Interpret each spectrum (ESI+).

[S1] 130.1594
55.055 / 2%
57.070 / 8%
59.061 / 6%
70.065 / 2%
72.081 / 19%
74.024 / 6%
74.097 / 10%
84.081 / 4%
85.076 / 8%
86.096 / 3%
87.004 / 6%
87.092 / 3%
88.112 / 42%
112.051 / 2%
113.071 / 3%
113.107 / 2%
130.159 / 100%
Composition C8H20N+; not identified further. Class: Organonitrogen compounds. (p = 1.00). Retention 553 s.
Annotated peaks: 55.055 C4H7+ (loss of C4H13N); 57.070 C4H9+ (loss of C4H11N); 72.081 C4H10N+ (loss of C4H10); 74.097 C4H12N+ (loss of C4H8); 86.096 C5H12N+ (loss of C3H8); 88.112 C5H14N+ (loss of C3H6); 130.159 precursor

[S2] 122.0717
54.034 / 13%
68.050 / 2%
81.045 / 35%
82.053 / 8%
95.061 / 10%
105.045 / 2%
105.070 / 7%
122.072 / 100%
Composition C6H8N3+; not identified further. (p = 1.00). Retention 553 s.
Annotated peaks: 54.034 C3H4N+ (loss of C3H4N2); 68.050 C4H6N+ (loss of C2H2N2); 81.045 C4H5N2+ (loss of C2H3N); 95.061 C5H7N2+ (loss of HCN); 105.045 C6H5N2+ (loss of NH3); 122.072 precursor

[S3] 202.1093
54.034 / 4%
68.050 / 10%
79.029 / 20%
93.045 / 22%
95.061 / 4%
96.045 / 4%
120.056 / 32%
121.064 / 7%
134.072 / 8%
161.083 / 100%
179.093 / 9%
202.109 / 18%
Composition C10H12N5+; not identified further. (p = 0.99). Retention 554 s.
Annotated peaks: 54.034 C3H4N+ (loss of C7H8N4); 68.050 C4H6N+ (loss of C6H6N4); 79.029 C4H3N2+ (loss of C6H9N3); 93.045 C5H5N2+ (loss of C5H7N3); 95.061 C5H7N2+ (loss of C5H5N3); 120.056 C6H6N3+ (loss of C4H6N2); 134.072 C7H8N3+ (loss of C3H4N2); 161.083 C8H9N4+ (loss of C2H3N); 202.109 precursor

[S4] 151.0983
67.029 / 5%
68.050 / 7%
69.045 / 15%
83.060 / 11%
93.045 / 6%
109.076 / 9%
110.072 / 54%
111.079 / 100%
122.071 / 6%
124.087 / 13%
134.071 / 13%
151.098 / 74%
Composition C7H11N4+; not identified further. (p = 0.99). Retention 554 s.
Annotated peaks: 67.029 C3H3N2+ (loss of C4H8N2); 68.050 C4H6N+ (loss of C3H5N3); 69.045 C3H5N2+ (loss of C4H6N2); 83.060 C4H7N2+ (loss of C3H4N2); 93.045 C5H5N2+ (loss of C2H6N2); 109.076 C6H9N2+ (loss of CH2N2); 110.072 C5H8N3+ (loss of C2H3N); 122.071 C6H8N3+ (loss of CH3N); 124.087 C6H10N3+ (loss of HCN); 134.071 C7H8N3+ (loss of NH3); 151.098 precursor

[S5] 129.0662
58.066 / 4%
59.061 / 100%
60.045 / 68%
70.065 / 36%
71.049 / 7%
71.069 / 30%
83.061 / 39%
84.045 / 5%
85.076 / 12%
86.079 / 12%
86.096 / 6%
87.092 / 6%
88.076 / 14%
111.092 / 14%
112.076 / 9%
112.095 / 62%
Composition C5H9N2O2+; not identified further. (p = 0.99). Retention 555 s.
Annotated peaks: 58.066 C3H8N+ (loss of C2HNO2); 59.061 C2H7N2+ (loss of C3H2O2); 60.045 C2H6NO+ (loss of C3H3NO); 70.065 C4H8N+ (loss of CHNO2); 71.049 C4H7O+ (loss of CH2N2O); 83.061 C4H7N2+ (loss of CH2O2); 84.045 C4H6NO+ (loss of CH3NO); 85.076 C4H9N2+ (loss of CO2)

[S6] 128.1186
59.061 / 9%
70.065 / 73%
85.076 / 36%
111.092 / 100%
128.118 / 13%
Composition C6H14N3+; not identified further. (p = 1.00). Retention 555 s.
Candidates for C6H13N3 [M+H]+, with the chance of each: 2-(2-methyl-4,5-dihydroimidazol-1-yl)ethanamine, CC1=NCCN1CCN, p=0.10; something else, p=0.90
Annotated peaks: 59.061 C2H7N2+ (loss of C4H7N); 70.065 C4H8N+ (loss of C2H6N2); 85.076 C4H9N2+ (loss of C2H5N); 111.092 C6H11N2+ (loss of NH3); 128.118 precursor

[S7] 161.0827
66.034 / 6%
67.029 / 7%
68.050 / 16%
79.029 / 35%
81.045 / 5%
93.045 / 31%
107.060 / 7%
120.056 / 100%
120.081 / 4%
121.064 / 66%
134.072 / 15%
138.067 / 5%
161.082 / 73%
Composition C8H9N4+; not identified further. (p = 1.00). Retention 555 s.
Annotated peaks: 66.034 C4H4N+ (loss of C4H5N3); 67.029 C3H3N2+ (loss of C5H6N2); 68.050 C4H6N+ (loss of C4H3N3); 79.029 C4H3N2+ (loss of C4H6N2); 81.045 C4H5N2+ (loss of C4H4N2); 93.045 C5H5N2+ (loss of C3H4N2); 107.060 C6H7N2+ (loss of C2H2N2); 120.056 C6H6N3+ (loss of C2H3N); 121.064 C6H7N3+•; 134.072 C7H8N3+ (loss of HCN); 161.082 precursor

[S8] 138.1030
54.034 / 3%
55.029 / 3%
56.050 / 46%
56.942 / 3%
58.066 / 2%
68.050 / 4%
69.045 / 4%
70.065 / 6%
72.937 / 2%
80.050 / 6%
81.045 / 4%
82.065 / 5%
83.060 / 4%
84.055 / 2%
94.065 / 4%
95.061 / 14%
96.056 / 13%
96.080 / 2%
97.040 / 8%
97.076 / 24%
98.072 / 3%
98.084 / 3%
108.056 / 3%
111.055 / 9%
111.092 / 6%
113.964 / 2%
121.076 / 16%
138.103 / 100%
Composition C7H12N3+; not identified further. (p = 1.00). Retention 556 s.
Annotated peaks: 54.034 C3H4N+ (loss of C4H8N2); 55.029 C2H3N2+ (loss of C5H9N); 56.050 C3H6N+ (loss of C4H6N2); 58.066 C3H8N+ (loss of C4H4N2); 68.050 C4H6N+ (loss of C3H6N2); 69.045 C3H5N2+ (loss of C4H7N); 70.065 C4H8N+ (loss of C3H4N2); 80.050 C5H6N+ (loss of C2H6N2); 81.045 C4H5N2+ (loss of C3H7N); 82.065 C5H8N+ (loss of C2H4N2); 83.060 C4H7N2+ (loss of C3H5N); 84.055 C3H6N3+ (loss of C4H6); 94.065 C6H8N+ (loss of CH4N2); 95.061 C5H7N2+ (loss of C2H5N); 96.056 C4H6N3+ (loss of C3H6); 96.080 C6H10N+ (loss of CH2N2); 97.076 C5H9N2+ (loss of C2H3N); 98.072 C4H8N3+ (loss of C3H4); 108.056 C5H6N3+ (loss of C2H6); 111.092 C6H11N2+ (loss of HCN); 121.076 C7H9N2+ (loss of NH3); 138.103 precursor

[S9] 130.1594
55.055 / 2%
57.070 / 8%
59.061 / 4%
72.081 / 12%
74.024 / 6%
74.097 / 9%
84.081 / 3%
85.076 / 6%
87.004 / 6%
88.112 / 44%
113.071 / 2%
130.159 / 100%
Composition C8H20N+; not identified further. Class: Organonitrogen compounds. (p = 1.00). Retention 557 s.
Annotated peaks: 55.055 C4H7+ (loss of C4H13N); 57.070 C4H9+ (loss of C4H11N); 72.081 C4H10N+ (loss of C4H10); 74.097 C4H12N+ (loss of C4H8); 88.112 C5H14N+ (loss of C3H6); 130.159 precursor

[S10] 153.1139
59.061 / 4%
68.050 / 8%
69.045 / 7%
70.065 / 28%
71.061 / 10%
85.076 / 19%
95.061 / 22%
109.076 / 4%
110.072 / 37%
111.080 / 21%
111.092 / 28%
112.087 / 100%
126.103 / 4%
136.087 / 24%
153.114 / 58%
Composition C7H13N4+; not identified further. (p = 1.00). Retention 557 s.
Annotated peaks: 59.061 C2H7N2+ (loss of C5H6N2); 68.050 C4H6N+ (loss of C3H7N3); 69.045 C3H5N2+ (loss of C4H8N2); 70.065 C4H8N+ (loss of C3H5N3); 71.061 C3H7N2+ (loss of C4H6N2); 85.076 C4H9N2+ (loss of C3H4N2); 95.061 C5H7N2+ (loss of C2H6N2); 109.076 C6H9N2+ (loss of CH4N2); 110.072 C5H8N3+ (loss of C2H5N); 111.092 C6H11N2+ (loss of CH2N2); 112.087 C5H10N3+ (loss of C2H3N); 126.103 C6H12N3+ (loss of HCN); 136.087 C7H10N3+ (loss of NH3); 153.114 precursor

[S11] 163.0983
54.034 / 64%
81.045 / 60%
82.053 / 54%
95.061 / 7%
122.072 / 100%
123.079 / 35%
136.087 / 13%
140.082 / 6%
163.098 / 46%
Composition C8H11N4+; not identified further. (p = 1.00). Retention 557 s.
Annotated peaks: 54.034 C3H4N+ (loss of C5H7N3); 81.045 C4H5N2+ (loss of C4H6N2); 95.061 C5H7N2+ (loss of C3H4N2); 122.072 C6H8N3+ (loss of C2H3N); 123.079 C6H9N3+•; 136.087 C7H10N3+ (loss of HCN); 163.098 precursor

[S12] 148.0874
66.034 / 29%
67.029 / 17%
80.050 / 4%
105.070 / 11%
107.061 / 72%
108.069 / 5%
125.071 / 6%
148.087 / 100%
Composition C8H10N3+; not identified further. (p = 1.00). Retention 557 s.
Annotated peaks: 66.034 C4H4N+ (loss of C4H6N2); 67.029 C3H3N2+ (loss of C5H7N); 80.050 C5H6N+ (loss of C3H4N2); 107.061 C6H7N2+ (loss of C2H3N); 148.087 precursor

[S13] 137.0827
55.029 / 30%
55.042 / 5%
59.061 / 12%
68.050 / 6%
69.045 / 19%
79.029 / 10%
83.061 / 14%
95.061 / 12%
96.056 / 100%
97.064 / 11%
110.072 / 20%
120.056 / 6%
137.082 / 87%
Composition C6H9N4+; not identified further. (p = 1.00). Retention 557 s.
Annotated peaks: 55.029 C2H3N2+ (loss of C4H6N2); 59.061 C2H7N2+ (loss of C4H2N2); 68.050 C4H6N+ (loss of C2H3N3); 69.045 C3H5N2+ (loss of C3H4N2); 79.029 C4H3N2+ (loss of C2H6N2); 83.061 C4H7N2+ (loss of C2H2N2); 95.061 C5H7N2+ (loss of CH2N2); 96.056 C4H6N3+ (loss of C2H3N); 110.072 C5H8N3+ (loss of HCN); 120.056 C6H6N3+ (loss of NH3); 137.082 precursor

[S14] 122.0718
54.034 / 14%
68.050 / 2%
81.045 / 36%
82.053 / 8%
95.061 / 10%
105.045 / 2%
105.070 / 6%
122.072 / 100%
Composition C6H8N3+; not identified further. (p = 1.00). Retention 557 s.
Annotated peaks: 54.034 C3H4N+ (loss of C3H4N2); 68.050 C4H6N+ (loss of C2H2N2); 81.045 C4H5N2+ (loss of C2H3N); 95.061 C5H7N2+ (loss of HCN); 105.045 C6H5N2+ (loss of NH3); 122.072 precursor

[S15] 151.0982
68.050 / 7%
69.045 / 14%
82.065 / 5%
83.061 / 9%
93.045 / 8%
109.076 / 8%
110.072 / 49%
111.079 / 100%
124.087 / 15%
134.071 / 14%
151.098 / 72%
Composition C7H11N4+; not identified further. (p = 0.99). Retention 558 s.
Annotated peaks: 68.050 C4H6N+ (loss of C3H5N3); 69.045 C3H5N2+ (loss of C4H6N2); 82.065 C5H8N+ (loss of C2H3N3); 83.061 C4H7N2+ (loss of C3H4N2); 93.045 C5H5N2+ (loss of C2H6N2); 109.076 C6H9N2+ (loss of CH2N2); 110.072 C5H8N3+ (loss of C2H3N); 124.087 C6H10N3+ (loss of HCN); 134.071 C7H8N3+ (loss of NH3); 151.098 precursor

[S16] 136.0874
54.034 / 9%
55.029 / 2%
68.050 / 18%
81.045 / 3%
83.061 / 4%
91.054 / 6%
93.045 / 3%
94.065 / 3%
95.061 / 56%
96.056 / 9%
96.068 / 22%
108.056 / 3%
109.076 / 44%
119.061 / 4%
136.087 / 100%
Composition C7H10N3+; not identified further. (p = 1.00). Retention 558 s.
Annotated peaks: 54.034 C3H4N+ (loss of C4H6N2); 55.029 C2H3N2+ (loss of C5H7N); 68.050 C4H6N+ (loss of C3H4N2); 81.045 C4H5N2+ (loss of C3H5N); 83.061 C4H7N2+ (loss of C3H3N); 93.045 C5H5N2+ (loss of C2H5N); 94.065 C6H8N+ (loss of CH2N2); 95.061 C5H7N2+ (loss of C2H3N); 96.056 C4H6N3+ (loss of C3H4); 108.056 C5H6N3+ (loss of C2H4); 109.076 C6H9N2+ (loss of HCN); 119.061 C7H7N2+ (loss of NH3); 136.087 precursor

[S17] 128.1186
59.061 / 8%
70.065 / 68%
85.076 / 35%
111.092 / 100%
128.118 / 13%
Composition C6H14N3+; not identified further. (p = 1.00). Retention 559 s.
Candidates for C6H13N3 [M+H]+, with the chance of each: 2-(2-methyl-4,5-dihydroimidazol-1-yl)ethanamine, CC1=NCCN1CCN, p=0.10; something else, p=0.90
Annotated peaks: 59.061 C2H7N2+ (loss of C4H7N); 70.065 C4H8N+ (loss of C2H6N2); 85.076 C4H9N2+ (loss of C2H5N); 111.092 C6H11N2+ (loss of NH3); 128.118 precursor

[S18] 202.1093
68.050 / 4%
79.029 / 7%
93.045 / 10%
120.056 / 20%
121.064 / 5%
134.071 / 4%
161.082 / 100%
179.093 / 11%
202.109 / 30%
Composition C10H12N5+; not identified further. (p = 0.99). Retention 559 s.
Annotated peaks: 68.050 C4H6N+ (loss of C6H6N4); 79.029 C4H3N2+ (loss of C6H9N3); 93.045 C5H5N2+ (loss of C5H7N3); 120.056 C6H6N3+ (loss of C4H6N2); 134.071 C7H8N3+ (loss of C3H4N2); 161.082 C8H9N4+ (loss of C2H3N); 202.109 precursor

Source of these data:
Organism: Mus musculus
Acquired on: Q Exactive
Study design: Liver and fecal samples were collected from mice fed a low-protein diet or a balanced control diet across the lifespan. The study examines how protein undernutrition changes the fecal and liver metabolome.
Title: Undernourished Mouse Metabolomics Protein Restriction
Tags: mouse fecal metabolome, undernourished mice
